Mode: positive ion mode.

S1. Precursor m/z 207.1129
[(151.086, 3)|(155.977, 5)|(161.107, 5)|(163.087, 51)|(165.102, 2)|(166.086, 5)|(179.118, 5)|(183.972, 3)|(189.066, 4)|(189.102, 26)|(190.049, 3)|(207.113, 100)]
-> Composition C11H15N2O2+; not identified further. Estimated probability 0.99. RT = 146 s.
Peak formulas, by exact mass: 151.086 C8H11N2O+ (loss of C3H4O); 161.107 C10H13N2+ (loss of CH2O2); 163.087 C9H11N2O+ (loss of C2H4O); 165.102 C9H13N2O+ (loss of C2H2O); 166.086 C9H12NO2+ (loss of C2H3N); 179.118 C10H15N2O+ (loss of CO); 189.102 C11H13N2O+ (loss of H2O); 207.113 C11H15N2O2+ (precursor)

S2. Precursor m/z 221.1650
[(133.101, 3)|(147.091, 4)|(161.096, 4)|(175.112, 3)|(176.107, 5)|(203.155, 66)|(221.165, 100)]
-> Ion C13H21N2O+, likely [M+H]+ of C13H20N2O; structure open. Estimated probability 0.95. RT = 258 s.
Peak formulas, by exact mass: 133.101 C10H13+ (loss of C3H8N2O); 147.091 C9H11N2+ (loss of C4H10O); 161.096 C11H13O+ (loss of C2H8N2); 175.112 C12H15O+ (loss of CH6N2); 176.107 C11H14NO+ (loss of C2H7N); 203.155 C13H19N2+ (loss of H2O); 221.165 C13H21N2O+ (precursor)

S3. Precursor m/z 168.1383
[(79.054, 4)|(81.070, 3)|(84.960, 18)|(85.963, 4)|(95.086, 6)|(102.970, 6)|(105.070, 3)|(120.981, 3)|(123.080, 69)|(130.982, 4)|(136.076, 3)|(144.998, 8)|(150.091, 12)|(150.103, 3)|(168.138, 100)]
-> Composition C10H18NO+; not identified further. Estimated probability 0.99. RT = 57 s.
Peak formulas, by exact mass: 79.054 C6H7+ (loss of C4H11NO); 81.070 C6H9+ (loss of C4H9NO); 95.086 C7H11+ (loss of C3H7NO); 105.070 C8H9+ (loss of C2H9NO); 123.080 C8H11O+ (loss of C2H7N); 168.138 C10H18NO+ (precursor)

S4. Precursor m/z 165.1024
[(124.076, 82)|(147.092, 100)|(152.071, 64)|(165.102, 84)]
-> Composition C9H13N2O+; not identified further. Likely class: Pyridines and derivatives. Estimated probability 1.00. RT = 250 s.
Peak formulas, by exact mass: 124.076 C7H10NO+ (loss of C2H3N); 147.092 C9H11N2+ (loss of H2O); 165.102 C9H13N2O+ (precursor)

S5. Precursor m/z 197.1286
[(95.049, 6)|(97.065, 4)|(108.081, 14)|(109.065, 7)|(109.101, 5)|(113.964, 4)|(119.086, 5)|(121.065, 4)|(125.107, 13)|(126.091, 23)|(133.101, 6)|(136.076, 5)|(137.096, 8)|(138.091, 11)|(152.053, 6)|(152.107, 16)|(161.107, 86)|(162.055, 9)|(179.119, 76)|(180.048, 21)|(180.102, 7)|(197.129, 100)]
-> Composition C10H17N2O2+; not identified further. Estimated probability 1.00. RT = 210 s.
Peak formulas, by exact mass: 95.049 C6H7O+; 97.065 C6H9O+; 108.081 C7H10N+ (loss of C3H7NO2); 109.065 C7H9O+ (loss of C3H8N2O); 109.101 C8H13+ (loss of C2H4N2O2); 119.086 C9H11+ (loss of CH6N2O2); 121.065 C8H9O+ (loss of C2H8N2O); 125.107 C7H13N2+ (loss of C3H4O2); 126.091 C7H12NO+ (loss of C3H5NO); 136.076 C8H10NO+ (loss of C2H7NO); 137.096 C9H13O+ (loss of CH4N2O); 138.091 C8H12NO+ (loss of C2H5NO); 152.107 C9H14NO+ (loss of CH3NO); 161.107 C10H13N2+ (loss of 2 H2O); 179.119 C10H15N2O+ (loss of H2O); 180.102 C10H14NO2+ (loss of NH3); 197.129 C10H17N2O2+ (precursor)

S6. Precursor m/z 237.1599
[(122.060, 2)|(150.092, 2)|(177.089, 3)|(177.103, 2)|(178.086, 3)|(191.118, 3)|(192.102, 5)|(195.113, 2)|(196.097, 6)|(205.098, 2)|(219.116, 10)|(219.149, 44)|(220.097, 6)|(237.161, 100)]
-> Composition C13H21N2O2+; not identified further. Estimated probability 0.99. RT = 167 s.
Peak formulas, by exact mass: 122.060 C7H8NO+; 150.092 C9H12NO+ (loss of C4H9NO); 177.103 C10H13N2O+ (loss of C3H8O); 178.086 C10H12NO2+ (loss of C3H9N); 191.118 C11H15N2O+ (loss of C2H6O); 192.102 C11H14NO2+ (loss of C2H7N); 195.113 C10H15N2O2+ (loss of C3H6); 219.149 C13H19N2O+ (loss of H2O); 237.161 C13H21N2O2+ (precursor)

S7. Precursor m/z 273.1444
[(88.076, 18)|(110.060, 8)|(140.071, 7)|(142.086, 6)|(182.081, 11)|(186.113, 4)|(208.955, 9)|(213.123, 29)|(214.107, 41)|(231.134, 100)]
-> Composition C12H21N2O5+; not identified further. Estimated probability 0.99. RT = 94 s.
Peak formulas, by exact mass: 88.076 C4H10NO+; 110.060 C6H8NO+; 140.071 C7H10NO2+; 142.086 C7H12NO2+; 182.081 C9H12NO3+ (loss of C3H9NO2); 186.113 C9H16NO3+ (loss of C3H5NO2); 213.123 C10H17N2O3+ (loss of C2H4O2); 214.107 C10H16NO4+ (loss of C2H5NO); 231.134 C10H19N2O4+ (loss of C2H2O)

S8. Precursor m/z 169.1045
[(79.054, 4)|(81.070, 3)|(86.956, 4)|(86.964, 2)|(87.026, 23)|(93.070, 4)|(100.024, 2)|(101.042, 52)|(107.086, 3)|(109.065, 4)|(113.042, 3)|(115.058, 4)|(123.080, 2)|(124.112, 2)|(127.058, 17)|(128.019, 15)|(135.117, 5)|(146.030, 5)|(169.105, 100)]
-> Composition C10H17S+; not identified further. Estimated probability 1.00. RT = 86 s.
Peak formulas, by exact mass: 79.054 C6H7+ (loss of C4H10S); 81.070 C6H9+ (loss of C4H8S); 87.026 C4H7S+ (loss of C6H10); 93.070 C7H9+ (loss of C3H8S); 101.042 C5H9S+ (loss of C5H8); 107.086 C8H11+ (loss of C2H6S); 113.042 C6H9S+ (loss of C4H8); 115.058 C6H11S+ (loss of C4H6); 127.058 C7H11S+ (loss of C3H6); 135.117 C10H15+ (loss of H2S); 169.105 C10H17S+ (precursor)

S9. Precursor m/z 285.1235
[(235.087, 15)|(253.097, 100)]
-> Ion C16H17N2O3+, likely [M+H]+ of C16H16N2O3; structure open. Estimated probability 0.97. RT = 265 s.
Peak formulas, by exact mass: 235.087 C15H11N2O+ (loss of CH6O2); 253.097 C15H13N2O2+ (loss of CH4O)

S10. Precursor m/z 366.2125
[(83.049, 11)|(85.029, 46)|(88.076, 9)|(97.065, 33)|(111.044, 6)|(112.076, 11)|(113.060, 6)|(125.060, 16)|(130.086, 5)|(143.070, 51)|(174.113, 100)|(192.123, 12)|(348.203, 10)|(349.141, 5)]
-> Composition C16H32NO8+; not identified further. Estimated probability 0.98. RT = 171 s.
Peak formulas, by exact mass: 83.049 C5H7O+; 85.029 C4H5O2+; 88.076 C4H10NO+; 97.065 C6H9O+; 111.044 C6H7O2+; 112.076 C6H10NO+; 113.060 C6H9O2+; 125.060 C7H9O2+; 130.086 C6H12NO2+; 143.070 C7H11O3+; 174.113 C8H16NO3+; 192.123 C8H18NO4+

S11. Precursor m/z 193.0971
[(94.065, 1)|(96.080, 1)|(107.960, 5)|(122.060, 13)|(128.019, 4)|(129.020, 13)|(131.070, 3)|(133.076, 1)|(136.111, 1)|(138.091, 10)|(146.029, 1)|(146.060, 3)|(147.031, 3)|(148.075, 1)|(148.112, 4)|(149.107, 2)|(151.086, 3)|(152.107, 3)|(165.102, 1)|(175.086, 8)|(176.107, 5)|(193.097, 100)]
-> Composition C10H13N2O2+; not identified further. Estimated probability 0.99. RT = 60 s.
Peak formulas, by exact mass: 94.065 C6H8N+ (loss of C4H5NO2); 96.080 C6H10N+ (loss of C4H3NO2); 122.060 C7H8NO+ (loss of C3H5NO); 133.076 C8H9N2+ (loss of C2H4O2); 138.091 C8H12NO+ (loss of C2HNO); 146.060 C9H8NO+ (loss of CH5NO); 147.031 C8H5NO2+•; 148.075 C9H10NO+ (loss of CH3NO); 149.107 C9H13N2+ (loss of CO2); 151.086 C8H11N2O+ (loss of C2H2O); 165.102 C9H13N2O+ (loss of CO); 175.086 C10H11N2O+ (loss of H2O); 193.097 C10H13N2O2+ (precursor)

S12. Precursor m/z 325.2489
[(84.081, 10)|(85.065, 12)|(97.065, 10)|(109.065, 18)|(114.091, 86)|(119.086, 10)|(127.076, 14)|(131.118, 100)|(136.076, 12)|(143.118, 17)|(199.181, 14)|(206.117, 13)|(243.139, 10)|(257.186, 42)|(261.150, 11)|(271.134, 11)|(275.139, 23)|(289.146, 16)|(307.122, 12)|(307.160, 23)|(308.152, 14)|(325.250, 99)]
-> Composition C18H33N2O3+; not identified further. Estimated probability 0.94. RT = 261 s.
Peak formulas, by exact mass: 84.081 C5H10N+; 85.065 C5H9O+; 97.065 C6H9O+; 109.065 C7H9O+; 114.091 C6H12NO+; 119.086 C9H11+; 127.076 C7H11O2+; 131.118 C6H15N2O+; 136.076 C8H10NO+; 143.118 C7H15N2O+; 199.181 C11H23N2O+; 257.186 C13H25N2O3+ (loss of C5H8); 325.250 C18H33N2O3+ (precursor)

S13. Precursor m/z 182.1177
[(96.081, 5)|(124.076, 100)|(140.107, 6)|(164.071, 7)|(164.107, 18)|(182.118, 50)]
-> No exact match. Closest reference: pantothenic acid, CC(C)(CO)C(O)C(=O)NCCC(=O)O ([M+H-2H2O]+ 184.0968), shifted by -1.9793 (+CH2 -O). (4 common, 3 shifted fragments) That gives C10H16NO2+. Treat the relationship as a lead only. RT = 266 s.
Peak formulas, by exact mass: 96.081 C6H10N+ (loss of C4H6O2); 124.076 C7H10NO+ (loss of C3H6O); 140.107 C8H14NO+ (loss of C2H2O); 164.107 C10H14NO+ (loss of H2O); 182.118 C10H16NO2+ (precursor)

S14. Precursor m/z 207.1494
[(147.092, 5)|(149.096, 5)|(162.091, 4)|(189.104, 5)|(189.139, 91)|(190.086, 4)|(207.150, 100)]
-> Ion C12H19N2O+, likely [M+H]+ of C12H18N2O; structure open. Estimated probability 0.84. RT = 235 s.
Peak formulas, by exact mass: 147.092 C9H11N2+ (loss of C3H8O); 149.096 C10H13O+ (loss of C2H6N2); 162.091 C10H12NO+ (loss of C2H7N); 189.139 C12H17N2+ (loss of H2O); 207.150 C12H19N2O+ (precursor)

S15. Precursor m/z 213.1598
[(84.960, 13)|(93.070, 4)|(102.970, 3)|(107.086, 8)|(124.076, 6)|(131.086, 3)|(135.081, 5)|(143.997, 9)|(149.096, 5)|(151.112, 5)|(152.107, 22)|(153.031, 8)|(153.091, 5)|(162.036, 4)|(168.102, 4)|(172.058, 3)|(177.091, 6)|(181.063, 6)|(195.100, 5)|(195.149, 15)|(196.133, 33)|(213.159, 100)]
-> Composition C11H21N2O2+; not identified further. Estimated probability 0.99. RT = 194 s.
Peak formulas, by exact mass: 93.070 C7H9+; 107.086 C8H11+; 124.076 C7H10NO+ (loss of C4H11NO); 131.086 C10H11+ (loss of CH10N2O2); 135.081 C9H11O+ (loss of C2H10N2O); 149.096 C10H13O+ (loss of CH8N2O); 151.112 C10H15O+ (loss of CH6N2O); 152.107 C9H14NO+ (loss of C2H7NO); 153.091 C9H13O2+ (loss of C2H8N2); 168.102 C9H14NO2+ (loss of C2H7N); 195.149 C11H19N2O+ (loss of H2O); 196.133 C11H18NO2+ (loss of NH3); 213.159 C11H21N2O2+ (precursor)

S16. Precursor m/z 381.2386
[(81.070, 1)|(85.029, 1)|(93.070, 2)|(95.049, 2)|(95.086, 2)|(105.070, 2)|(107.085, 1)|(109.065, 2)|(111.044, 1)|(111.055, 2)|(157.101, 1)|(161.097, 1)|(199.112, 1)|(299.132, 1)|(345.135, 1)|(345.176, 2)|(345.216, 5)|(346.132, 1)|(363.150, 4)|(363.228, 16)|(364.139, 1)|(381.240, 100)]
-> Best ion formula, uncertain: C20H33N2O5+. Estimated probability 0.81. RT = 232 s.
Peak formulas, by exact mass: 81.070 C6H9+; 85.029 C4H5O2+; 93.070 C7H9+; 95.049 C6H7O+; 95.086 C7H11+; 105.070 C8H9+; 107.085 C8H11+; 109.065 C7H9O+; 111.044 C6H7O2+; 111.055 C5H7N2O+; 157.101 C12H13+; 161.097 C11H13O+; 199.112 C14H15O+; 363.228 C20H31N2O4+ (loss of H2O); 381.240 C20H33N2O5+ (precursor)

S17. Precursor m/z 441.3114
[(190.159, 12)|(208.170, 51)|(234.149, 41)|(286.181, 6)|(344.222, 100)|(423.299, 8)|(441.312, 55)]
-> Composition C27H41N2O3+; not identified further. Estimated probability 0.98. RT = 193 s.
Peak formulas, by exact mass: 190.159 C13H20N+; 208.170 C13H22NO+; 234.149 C14H20NO2+; 286.181 C18H24NO2+; 344.222 C21H30NO3+ (loss of C6H11N); 441.312 C27H41N2O3+ (precursor)

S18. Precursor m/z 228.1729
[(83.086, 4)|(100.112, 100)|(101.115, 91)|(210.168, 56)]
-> No confident match or formula. RT = 173 s

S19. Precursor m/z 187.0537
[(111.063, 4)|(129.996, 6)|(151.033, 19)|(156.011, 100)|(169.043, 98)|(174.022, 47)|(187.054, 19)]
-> Ion C7H11N2O2S+, likely [M+H]+ of C7H10N2O2S; structure open. Likely class: Azoles. Estimated probability 0.99. RT = 166 s.
Candidates for C7H10N2O2S [M+H]+, with the chance of each: 2-(1-hydroxyethyl)-N-methyl-1,3-thiazole-4-carboxamide, CNC(=O)c1csc(C(C)O)n1: 47%; none of these: 53%
Peak formulas, by exact mass: 129.996 C4H4NO2S+ (loss of C3H7N); 151.033 C7H7N2S+ (loss of 2 H2O); 156.011 C6H6NO2S+ (loss of CH5N); 169.043 C7H9N2OS+ (loss of H2O); 187.054 C7H11N2O2S+ (precursor)

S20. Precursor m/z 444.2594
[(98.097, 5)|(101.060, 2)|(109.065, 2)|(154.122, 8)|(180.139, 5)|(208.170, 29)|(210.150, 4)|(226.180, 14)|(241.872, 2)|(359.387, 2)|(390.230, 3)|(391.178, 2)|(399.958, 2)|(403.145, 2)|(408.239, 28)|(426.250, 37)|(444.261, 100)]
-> Best ion formula, uncertain: C22H38NO8+. Estimated probability 0.67. RT = 222 s.
Peak formulas, by exact mass: 98.097 C6H12N+; 101.060 C5H9O2+; 109.065 C7H9O+; 154.122 C9H16NO+; 180.139 C11H18NO+; 208.170 C13H22NO+; 210.150 C12H20NO2+; 226.180 C13H24NO2+; 408.239 C22H34NO6+ (loss of 2 H2O); 426.250 C22H36NO7+ (loss of H2O); 444.261 C22H38NO8+ (precursor)

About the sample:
Source given for the study: environmental samples
Acquired on: Q Exactive
Material: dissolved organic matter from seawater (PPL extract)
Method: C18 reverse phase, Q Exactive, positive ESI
Extract: solid phase extraction (PPL), methanol
Project: Lab ETNP 2017 and 2018
Keywords: DOM, marine metabolomes
